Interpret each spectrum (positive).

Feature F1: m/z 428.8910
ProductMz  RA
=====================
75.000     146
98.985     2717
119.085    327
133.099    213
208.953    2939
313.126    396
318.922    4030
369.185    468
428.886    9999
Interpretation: Level 2: Tris(1,3-dichloro-2-propyl) phosphate | C9H15Cl6O4P | [M+H]+ | O=P(OC(CCl)CCl)(OC(CCl)CCl)OC(CCl)CCl. (Organic phosphoric acids and derivatives). Retention time: 0.8 min.
Assigned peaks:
- 208.953 C3H8Cl2O4P+

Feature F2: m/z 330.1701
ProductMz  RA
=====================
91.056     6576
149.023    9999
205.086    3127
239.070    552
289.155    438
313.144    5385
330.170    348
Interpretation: Composition C19H24NO4+; not identified further. Retention time: 1.0 min.
Assigned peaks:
- 91.056 C7H7+
- 149.023 C8H5O3+ loss of C11H19NO
- 205.086 C12H13O3+ loss of C7H11NO
- 313.144 C19H21O4+ loss of NH3
- 330.170 precursor

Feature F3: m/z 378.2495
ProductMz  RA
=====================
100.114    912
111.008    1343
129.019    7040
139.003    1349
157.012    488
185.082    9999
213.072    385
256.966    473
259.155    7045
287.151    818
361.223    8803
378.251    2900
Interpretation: Composition C18H36NO7+; not identified further. Class: Carboxylic acids and derivatives. Retention time: 1.2 min.
Assigned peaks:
- 111.008 C5H3O3+
- 129.019 C5H5O4+
- 185.082 C9H13O4+ loss of C9H23NO3
- 259.155 C13H23O5+ loss of C5H13NO2
- 361.223 C18H33O7+ loss of NH3
- 378.251 precursor

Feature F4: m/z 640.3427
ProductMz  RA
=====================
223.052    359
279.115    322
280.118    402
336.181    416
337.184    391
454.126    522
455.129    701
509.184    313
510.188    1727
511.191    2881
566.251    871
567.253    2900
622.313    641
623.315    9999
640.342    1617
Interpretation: C30H55N3NaO6S2+ fits the precursor and fragments; [M+Na]+ of C30H55N3O6S2. Structure not assigned. Retention time: 4.7 min.
Assigned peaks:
- 455.129 C18H28N2NaO6S2+ loss of C12H27N
- 511.191 C22H36N2NaO6S2+ loss of C8H19N
- 567.253 C26H44N2NaO6S2+ loss of C4H11N
- 623.315 C30H52N2NaO6S2+ loss of NH3
- 640.342 precursor

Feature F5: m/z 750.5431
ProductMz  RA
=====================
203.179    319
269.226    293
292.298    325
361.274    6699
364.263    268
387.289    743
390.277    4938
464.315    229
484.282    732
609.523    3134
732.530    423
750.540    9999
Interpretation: C43H76NO7P, [M+H]+: PE O-38:6 or an isomer (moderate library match). Retention time: 6.7 min.
Assigned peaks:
- 203.179 C15H23+
- 269.226 C20H29+
- 361.274 C23H37O3+
- 387.289 C25H39O3+
- 390.277 C20H41NO4P+
- 464.315 C23H47NO6P+
- 484.282 C25H43NO6P+
- 750.540 precursor

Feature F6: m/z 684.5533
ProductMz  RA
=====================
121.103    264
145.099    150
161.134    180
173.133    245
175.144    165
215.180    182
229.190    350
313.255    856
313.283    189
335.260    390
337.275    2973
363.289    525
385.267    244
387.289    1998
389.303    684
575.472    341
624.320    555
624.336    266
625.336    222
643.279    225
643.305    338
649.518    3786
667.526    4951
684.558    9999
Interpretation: Level 3: DG 18:2_22:5 | C43H70O5 | [M+NH4]+. Chain lengths come from the fragments; sn-positions and double-bond positions are open. Retention time: 7.3 min.
Assigned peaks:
- 173.133 C13H17+
- 313.255 C22H33O+
- 335.260 C21H35O3+
- 337.275 C21H37O3+
- 363.289 C23H39O3+
- 387.289 C25H39O3+
- 575.472 C36H63O5+ loss of C7H11N
- 684.558 precursor

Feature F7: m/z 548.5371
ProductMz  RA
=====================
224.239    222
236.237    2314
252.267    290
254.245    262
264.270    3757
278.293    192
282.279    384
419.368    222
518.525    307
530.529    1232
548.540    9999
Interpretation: Composition C36H70NO2+; not identified further. Class: Sphingolipids. Retention time: 7.4 min.
Assigned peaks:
- 224.239 C15H30N+
- 236.237 C16H30N+
- 264.270 C18H34N+
- 282.279 C18H36NO+
- 530.529 C36H68NO+ loss of H2O
- 548.540 precursor

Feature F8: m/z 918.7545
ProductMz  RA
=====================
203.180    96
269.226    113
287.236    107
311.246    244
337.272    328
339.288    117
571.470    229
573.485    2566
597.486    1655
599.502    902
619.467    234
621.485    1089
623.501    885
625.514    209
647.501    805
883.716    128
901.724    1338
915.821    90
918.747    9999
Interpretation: The ion is best explained as C59H100NO6+. Retention time: 9.8 min.
Assigned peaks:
- 269.226 C20H29+
- 287.236 C20H31O+
- 883.716 C59H95O5+ loss of H2O + NH3
- 918.747 precursor

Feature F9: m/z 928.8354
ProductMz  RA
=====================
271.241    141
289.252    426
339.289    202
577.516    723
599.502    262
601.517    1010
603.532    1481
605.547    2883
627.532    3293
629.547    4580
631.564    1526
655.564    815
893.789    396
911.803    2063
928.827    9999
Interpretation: Level 4: C59H110NO6+. Retention time: 10.7 min.

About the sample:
Species: Homo sapiens
Sample metadata: clinical group: scleroderma with PAH; material: plasma; treatment: peak exercise; method: reversed-phase LC-MS, positive mode, QTOF
Dataset: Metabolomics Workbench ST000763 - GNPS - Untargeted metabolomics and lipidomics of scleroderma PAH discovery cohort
